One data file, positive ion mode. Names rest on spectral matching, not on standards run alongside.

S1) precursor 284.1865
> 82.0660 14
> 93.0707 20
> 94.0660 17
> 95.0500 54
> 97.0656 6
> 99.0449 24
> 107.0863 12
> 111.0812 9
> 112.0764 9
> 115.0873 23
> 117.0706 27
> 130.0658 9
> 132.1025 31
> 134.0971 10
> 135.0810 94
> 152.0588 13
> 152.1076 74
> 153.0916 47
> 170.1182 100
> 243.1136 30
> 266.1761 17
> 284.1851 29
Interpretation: Composition C15H26NO4+; not identified further. (p = 1.00). Observed at 195 s.
Fragment ions: 284.1851 C15H26NO4+ (precursor) | 266.1761 C15H24NO3+ (loss of H2O) | 170.1182 C9H16NO2+ | 153.0916 C9H13O2+ | 152.1076 C9H14NO+ | 135.0810 C9H11O+ | 134.0971 C9H12N+ | 132.1025 C6H14NO2+ | 130.0658 C9H8N+ | 117.0706 C9H9+ | 112.0764 C6H10NO+ | 111.0812 C7H11O+ | 107.0863 C8H11+ | 99.0449 C5H7O2+ | 97.0656 C6H9O+ | 95.0500 C6H7O+ | 94.0660 C6H8N+ | 93.0707 C7H9+ | 82.0660 C5H8N+

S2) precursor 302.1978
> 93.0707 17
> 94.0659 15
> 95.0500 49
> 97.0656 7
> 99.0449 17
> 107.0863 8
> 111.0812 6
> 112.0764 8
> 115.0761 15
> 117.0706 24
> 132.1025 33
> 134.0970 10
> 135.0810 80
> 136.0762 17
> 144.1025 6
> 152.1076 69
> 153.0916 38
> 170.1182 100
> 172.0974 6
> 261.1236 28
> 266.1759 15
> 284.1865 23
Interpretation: Likely formula C15H27NO5 ([M+H]+, ion C15H28NO5+). (p = 0.88). Observed at 196 s.
Fragment ions: 284.1865 C15H26NO4+ (loss of H2O) | 266.1759 C15H24NO3+ (loss of 2 H2O) | 172.0974 C8H14NO3+ | 170.1182 C9H16NO2+ | 153.0916 C9H13O2+ | 152.1076 C9H14NO+ | 144.1025 C7H14NO2+ | 136.0762 C8H10NO+ | 135.0810 C9H11O+ | 134.0970 C9H12N+ | 132.1025 C6H14NO2+ | 117.0706 C9H9+ | 115.0761 C6H11O2+ | 112.0764 C6H10NO+ | 111.0812 C7H11O+ | 107.0863 C8H11+ | 99.0449 C5H7O2+ | 97.0656 C6H9O+ | 95.0500 C6H7O+ | 94.0659 C6H8N+ | 93.0707 C7H9+

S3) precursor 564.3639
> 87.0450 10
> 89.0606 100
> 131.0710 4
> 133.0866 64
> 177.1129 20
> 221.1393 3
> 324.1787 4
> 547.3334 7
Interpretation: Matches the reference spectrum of dodecaethylene glycol. Formula C24H50O13, ion [M+NH4]+, structure C(O)COCCOCCOCCOCCOCCOCCOCCOCCOCCOCCOCCO. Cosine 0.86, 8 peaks. Observed at 196 s.
Fragment ions: 547.3334 C24H51O13+ (loss of NH3) | 221.1393 C10H21O5+ from *CCOCCOCCOCCOCCO | 177.1129 C8H17O4+ from *CCOCCOCCOCCO | 133.0866 C6H13O3+ from *CCOCCOCCO | 131.0710 C6H11O3+ | 89.0606 C4H9O2+ from *CCOCCO | 87.0450 C4H7O2+

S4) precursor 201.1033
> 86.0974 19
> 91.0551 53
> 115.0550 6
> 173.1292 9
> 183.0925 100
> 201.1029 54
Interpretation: Composition C12H13N2O+; not identified further. (p = 0.99). Observed at 196 s.
Fragment ions: 201.1029 C12H13N2O+ (precursor) | 183.0925 C12H11N2+ (loss of H2O) | 115.0550 C9H7+ (loss of C3H6N2O) | 91.0551 C7H7+

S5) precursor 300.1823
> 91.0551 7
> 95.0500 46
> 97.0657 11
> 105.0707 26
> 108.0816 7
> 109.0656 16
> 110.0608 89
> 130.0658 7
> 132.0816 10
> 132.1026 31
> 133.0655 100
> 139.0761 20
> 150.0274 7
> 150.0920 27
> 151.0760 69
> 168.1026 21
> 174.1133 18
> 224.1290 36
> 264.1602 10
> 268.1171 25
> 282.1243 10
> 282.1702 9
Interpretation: Best ion formula, uncertain: C15H26NO5+. (p = 0.73). Observed at 197 s.
Fragment ions: 282.1702 C15H24NO4+ (loss of H2O) | 264.1602 C15H22NO3+ (loss of 2 H2O) | 224.1290 C12H18NO3+ (loss of C3H8O2) | 174.1133 C8H16NO3+ | 168.1026 C9H14NO2+ | 151.0760 C9H11O2+ | 150.0920 C9H12NO+ | 139.0761 C8H11O2+ | 133.0655 C9H9O+ | 132.1026 C6H14NO2+ | 132.0816 C9H10N+ | 130.0658 C9H8N+ | 110.0608 C6H8NO+ | 109.0656 C7H9O+ | 108.0816 C7H10N+ | 105.0707 C8H9+ | 97.0657 C6H9O+ | 95.0500 C6H7O+ | 91.0551 C7H7+

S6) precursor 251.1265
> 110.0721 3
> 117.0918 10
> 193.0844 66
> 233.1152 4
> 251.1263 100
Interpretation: Likely formula C12H20O4 ([M+Na]+, ion C12H20NaO4+). (p = 0.97). Observed at 199 s.
Fragment ions: 251.1263 C12H20NaO4+ (precursor) | 233.1152 C12H18NaO3+ (loss of H2O) | 193.0844 C9H14NaO3+ (loss of C3H6O) | 117.0918 C6H13O2+

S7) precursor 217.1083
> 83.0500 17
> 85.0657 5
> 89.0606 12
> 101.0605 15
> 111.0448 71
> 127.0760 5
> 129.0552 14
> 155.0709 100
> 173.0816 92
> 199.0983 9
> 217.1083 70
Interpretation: Composition C10H17O5+; not identified further. (p = 0.99). Observed at 199 s.
Fragment ions: 217.1083 C10H17O5+ (precursor) | 199.0983 C10H15O4+ (loss of H2O) | 173.0816 C8H13O4+ (loss of C2H4O) | 155.0709 C8H11O3+ (loss of C2H6O2) | 129.0552 C6H9O3+ (loss of C4H8O2) | 127.0760 C7H11O2+ (loss of C3H6O3) | 111.0448 C6H7O2+ | 101.0605 C5H9O2+ | 89.0606 C4H9O2+ | 85.0657 C5H9O+ | 83.0500 C5H7O+

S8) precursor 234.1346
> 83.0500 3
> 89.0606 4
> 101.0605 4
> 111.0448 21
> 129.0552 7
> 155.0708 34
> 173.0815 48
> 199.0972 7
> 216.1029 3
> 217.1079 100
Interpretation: Composition C10H20NO5+; not identified further. (p = 1.00). Observed at 199 s.
Fragment ions: 217.1079 C10H17O5+ (loss of NH3) | 199.0972 C10H15O4+ (loss of H2O + NH3) | 173.0815 C8H13O4+ (loss of C2H7NO) | 155.0708 C8H11O3+ (loss of C2H9NO2) | 129.0552 C6H9O3+ | 111.0448 C6H7O2+

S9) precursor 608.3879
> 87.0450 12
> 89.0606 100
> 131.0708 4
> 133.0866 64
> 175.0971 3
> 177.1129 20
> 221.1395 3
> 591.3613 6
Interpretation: Formula C26H54O14, ion [M+NH4]+. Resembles HO-PEG13-OH (C(COCCOCCOCCOCCOCCOCCOCCO)OCCOCCOCCOCCOCCO) but not peak for peak; possibly an isomer. Observed at 200 s.
Fragment ions: 221.1395 C10H21O5+ | 177.1129 C8H17O4+ | 133.0866 C6H13O3+ | 89.0606 C4H9O2+ | 87.0450 C4H7O2+

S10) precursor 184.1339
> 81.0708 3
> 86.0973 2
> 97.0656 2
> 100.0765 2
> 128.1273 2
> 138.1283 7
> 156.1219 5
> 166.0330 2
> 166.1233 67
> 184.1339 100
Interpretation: Likely formula C10H17NO2 ([M+H]+, ion C10H18NO2+). (p = 0.73). Observed at 200 s.
Fragment ions: 184.1339 C10H18NO2+ (precursor) | 166.1233 C10H16NO+ (loss of H2O) | 138.1283 C9H16N+ (loss of CH2O2) | 81.0708 C6H9+

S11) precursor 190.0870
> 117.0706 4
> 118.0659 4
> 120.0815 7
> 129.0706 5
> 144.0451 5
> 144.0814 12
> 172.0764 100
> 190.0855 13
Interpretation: Likely formula C11H11NO2 ([M+H]+, ion C11H12NO2+). (p = 0.85). Observed at 201 s.
Fragment ions: 190.0855 C11H12NO2+ (precursor) | 172.0764 C11H10NO+ (loss of H2O) | 144.0814 C10H10N+ (loss of CH2O2) | 144.0451 C9H6NO+ (loss of C2H6O) | 129.0706 C10H9+ (loss of CH3NO2) | 120.0815 C8H10N+ (loss of C3H2O2) | 118.0659 C8H8N+ (loss of C3H4O2)

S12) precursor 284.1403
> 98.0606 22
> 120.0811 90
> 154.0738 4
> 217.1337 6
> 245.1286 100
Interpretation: Composition C16H18N3O2+; not identified further. (p = 0.99). Observed at 203 s.
Fragment ions: 245.1286 C14H17N2O2+ (loss of C2HN) | 217.1337 C13H17N2O+ (loss of C3HNO) | 120.0811 C8H10N+ | 98.0606 C5H8NO+

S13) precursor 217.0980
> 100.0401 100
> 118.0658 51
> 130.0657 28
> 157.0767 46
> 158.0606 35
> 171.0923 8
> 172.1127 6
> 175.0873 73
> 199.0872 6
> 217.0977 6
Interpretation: Likely formula C12H12N2O2 ([M+H]+, ion C12H13N2O2+). (p = 0.99). Observed at 203 s.
Fragment ions: 217.0977 C12H13N2O2+ (precursor) | 199.0872 C12H11N2O+ (loss of H2O) | 175.0873 C10H11N2O+ (loss of C2H2O) | 171.0923 C11H11N2+ (loss of CH2O2) | 158.0606 C10H8NO+ (loss of C2H5NO) | 157.0767 C10H9N2+ (loss of C2H4O2) | 130.0657 C9H8N+ (loss of C3H5NO2) | 118.0658 C8H8N+ (loss of C4H5NO2) | 100.0401 C4H6NO2+
Structure candidates for C12H12N2O2 [M+H]+, most likely first: N-Acetyl-beta-oxotryptamine, CC(=O)NCC(=O)c1c[nH]c2ccccc12: 0.41 | N-[(1S)-1-(1H-indol-3-yl)-2-oxoethyl]acetamide, CC(=O)NC(C=O)c1c[nH]c2ccccc12: 0.04 | none of these: 0.55

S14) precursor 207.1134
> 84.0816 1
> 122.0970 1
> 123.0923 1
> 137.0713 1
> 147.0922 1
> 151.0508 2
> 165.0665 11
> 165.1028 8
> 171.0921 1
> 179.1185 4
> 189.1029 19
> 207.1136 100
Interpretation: Likely formula C11H14N2O2 ([M+H]+, ion C11H15N2O2+). (p = 0.81). Observed at 204 s.
Fragment ions: 207.1136 C11H15N2O2+ (precursor) | 189.1029 C11H13N2O+ (loss of H2O) | 179.1185 C10H15N2O+ (loss of CO) | 171.0921 C11H11N2+ (loss of 2 H2O) | 165.1028 C9H13N2O+ (loss of C2H2O) | 165.0665 C8H9N2O2+ (loss of C3H6) | 151.0508 C7H7N2O2+ (loss of C4H8) | 147.0922 C9H11N2+ (loss of C2H4O2) | 137.0713 C7H9N2O+ (loss of C4H6O) | 123.0923 C7H11N2+ (loss of C4H4O2)

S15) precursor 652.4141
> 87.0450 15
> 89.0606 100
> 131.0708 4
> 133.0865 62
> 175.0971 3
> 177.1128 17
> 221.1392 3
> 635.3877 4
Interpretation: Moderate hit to HO-PEG14-OH, O(CCOCCOCCOCCOCCO)CCOCCOCCOCCOCCOCCOCCOCCOCCO; C28H58O15 as [M+NH4]+. The formula is firmer than the structure. Observed at 206 s.
Fragment ions: 635.3877 C28H59O15+ (loss of NH3) | 221.1392 C10H21O5+ | 177.1128 C8H17O4+ | 175.0971 C8H15O4+ | 133.0865 C6H13O3+ | 131.0708 C6H11O3+ | 89.0606 C4H9O2+ | 87.0450 C4H7O2+

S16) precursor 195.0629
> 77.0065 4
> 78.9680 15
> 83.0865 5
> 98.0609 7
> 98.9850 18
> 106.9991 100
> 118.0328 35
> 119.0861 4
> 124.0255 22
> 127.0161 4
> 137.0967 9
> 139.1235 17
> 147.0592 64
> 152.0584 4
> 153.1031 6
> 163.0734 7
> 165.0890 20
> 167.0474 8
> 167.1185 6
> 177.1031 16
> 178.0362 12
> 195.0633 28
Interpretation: Likely formula C6H14N2OS2 ([M+H]+, ion C6H15N2OS2+). (p = 0.94). Observed at 206 s.
Fragment ions: 195.0633 C6H15N2OS2+ (precursor) | 178.0362 C6H12NOS2+ (loss of NH3) | 147.0592 C5H11N2OS+ (loss of CH4S) | 124.0255 C3H10NS2+ (loss of C3H5NO) | 118.0328 C4H8NOS+ (loss of C2H7NS) | 106.9991 C3H7S2+ (loss of C3H8N2O) | 98.0609 C5H8NO+ (loss of CH7NS2) | 83.0865 C6H11+ | 78.9680 CH3S2+

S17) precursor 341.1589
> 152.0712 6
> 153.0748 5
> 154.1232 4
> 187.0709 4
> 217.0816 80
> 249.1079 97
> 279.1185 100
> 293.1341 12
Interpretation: No annotation. Observed at 207 s.

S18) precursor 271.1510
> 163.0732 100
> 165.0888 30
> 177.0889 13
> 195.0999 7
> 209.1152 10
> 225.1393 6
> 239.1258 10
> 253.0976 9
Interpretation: No annotation. Observed at 207 s.

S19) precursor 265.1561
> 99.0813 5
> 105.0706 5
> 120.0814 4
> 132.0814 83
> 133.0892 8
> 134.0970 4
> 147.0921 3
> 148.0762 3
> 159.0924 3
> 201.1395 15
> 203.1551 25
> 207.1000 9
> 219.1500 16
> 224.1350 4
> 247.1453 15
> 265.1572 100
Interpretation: Likely formula C14H20N2O3 ([M+H]+, ion C14H21N2O3+). (p = 0.92). Observed at 207 s.
Fragment ions: 265.1572 C14H21N2O3+ (precursor) | 247.1453 C14H19N2O2+ (loss of H2O) | 219.1500 C13H19N2O+ (loss of CH2O2) | 203.1551 C13H19N2+ (loss of CH2O3) | 201.1395 C13H17N2+ (loss of CH2O2 + H2O) | 134.0970 C9H12N+ | 132.0814 C9H10N+ | 120.0814 C8H10N+ | 105.0706 C8H9+ | 99.0813 C6H11O+

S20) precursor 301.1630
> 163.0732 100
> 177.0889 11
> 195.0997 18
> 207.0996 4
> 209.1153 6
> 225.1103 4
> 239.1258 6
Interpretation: Likely formula C11H20N6O4 ([M+H]+, ion C11H21N6O4+). (p = 0.94). Observed at 208 s.
Fragment ions: 239.1258 C9H15N6O2+ (loss of C2H6O2) | 209.1153 C8H13N6O+ (loss of C3H8O3) | 195.0997 C7H11N6O+ | 163.0732 C6H7N6+
Structure candidates, most likely first: COCNc1nc(N(CO)COC)nc(N(CO)COC)n1 as [M+H-H2O]+: 0.18 | COCNc1nc(NC(C)=O)nc(N(COC)COC)n1 as [M+H]+: 0.07 | COCN(CO)c1nc(NCO)nc(N(COC)COC)n1 as [M+H-H2O]+: 0.06 | COCNc1nc(N(C)COC)nc(N(C=O)COC)n1 as [M+H]+: 0.04 | none of these: 0.65

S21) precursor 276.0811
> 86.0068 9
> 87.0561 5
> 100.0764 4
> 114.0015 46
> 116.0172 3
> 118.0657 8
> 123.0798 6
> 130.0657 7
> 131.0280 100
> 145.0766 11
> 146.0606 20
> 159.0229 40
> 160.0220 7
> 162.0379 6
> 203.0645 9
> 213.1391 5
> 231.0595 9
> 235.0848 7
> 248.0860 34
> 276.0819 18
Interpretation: Likely formula C13H13N3O2S ([M+H]+, ion C13H14N3O2S+). (p = 0.77). Observed at 208 s.
Fragment ions: 276.0819 C13H14N3O2S+ (precursor) | 248.0860 C12H14N3OS+ (loss of CO) | 231.0595 C12H11N2OS+ (loss of CH3NO) | 203.0645 C11H11N2S+ (loss of C2H3NO2) | 162.0379 C9H8NS+ | 160.0220 C9H6NS+ | 159.0229 C5H7N2O2S+ | 146.0606 C9H8NO+ | 145.0766 C9H9N2+ | 131.0280 C4H7N2OS+ | 130.0657 C9H8N+ | 118.0657 C8H8N+ | 114.0015 C4H4NOS+ | 87.0561 C3H7N2O+ | 86.0068 C3H4NS+

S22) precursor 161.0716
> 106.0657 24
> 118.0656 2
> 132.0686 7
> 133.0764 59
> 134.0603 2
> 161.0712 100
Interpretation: Likely formula C9H8N2O ([M+H]+, ion C9H9N2O+). (p = 1.00). Observed at 208 s.
Fragment ions: 161.0712 C9H9N2O+ (precursor) | 133.0764 C8H9N2+ (loss of CO) | 132.0686 C8H8N2+• | 106.0657 C7H8N+ (loss of C2HNO)
Structure candidates for C9H8N2O [M+H]+, most likely first: N-(1H-indol-3-yl)formamide, O=CNc1c[nH]c2ccccc12: 0.20 | 4-(1,3-oxazol-5-yl)aniline, Nc1ccc(-c2cnco2)cc1: 0.04 | none of these: 0.76

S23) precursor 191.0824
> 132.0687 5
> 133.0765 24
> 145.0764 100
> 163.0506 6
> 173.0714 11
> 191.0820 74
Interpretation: Likely formula C10H10N2O2 ([M+H]+, ion C10H11N2O2+). (p = 0.93). Observed at 209 s.
Fragment ions: 191.0820 C10H11N2O2+ (precursor) | 173.0714 C10H9N2O+ (loss of H2O) | 163.0506 C8H7N2O2+ (loss of C2H4) | 145.0764 C9H9N2+ (loss of CH2O2) | 133.0765 C8H9N2+ (loss of C2H2O2)
Structure candidates for C10H10N2O2 [M+H]+, most likely first: 2-hydroxy-N-(1H-indol-3-yl)acetamide, O=C(CO)Nc1c[nH]c2ccccc12: 0.40 | 2-hydroxy-N-(1H-indol-2-yl)acetamide, O=C(CO)Nc1cc2ccccc2[nH]1: 0.09 | none of these: 0.51

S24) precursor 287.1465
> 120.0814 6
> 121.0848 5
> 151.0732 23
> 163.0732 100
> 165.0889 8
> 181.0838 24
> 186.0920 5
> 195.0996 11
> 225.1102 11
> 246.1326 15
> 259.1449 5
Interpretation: Unknown. Observed at 209 s.

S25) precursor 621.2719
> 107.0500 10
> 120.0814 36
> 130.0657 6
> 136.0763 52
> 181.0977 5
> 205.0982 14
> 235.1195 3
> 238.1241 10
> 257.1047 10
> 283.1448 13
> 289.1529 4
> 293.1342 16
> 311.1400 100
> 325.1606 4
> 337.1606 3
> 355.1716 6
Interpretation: Composition C36H37N4O6+; not identified further. Class: Carboxylic acids and derivatives. (p = 0.99). Observed at 210 s.
Fragment ions: 355.1716 C25H23O2+ | 311.1400 C18H19N2O3+ | 293.1342 C23H17+ | 283.1448 C17H19N2O2+ | 257.1047 C13H13N4O2+ | 238.1241 C16H16NO+ | 205.0982 C11H13N2O2+ | 181.0977 C9H13N2O2+ | 136.0763 C8H10NO+ | 130.0657 C9H8N+ | 120.0814 C8H10N+ | 107.0500 C7H7O+

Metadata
The study covers: Epicoccum, Bacillus
Mass spectrometer: Q Exactive
Study design: Crude extracts of fungal and bacterial strains isolated from citrus trees under high citrus greening (HLB) pressure were profiled by LC-MS. All strains inhibited Liberibacter crescens in vitro. The design has no replicated comparison groups.
Preparation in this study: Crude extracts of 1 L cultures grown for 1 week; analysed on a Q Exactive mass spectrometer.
Time: 1 week
Material: crude extract of culture
Data set: Florida Citrus Strains crude extracts - 02212020
Tags: citrus
Accession: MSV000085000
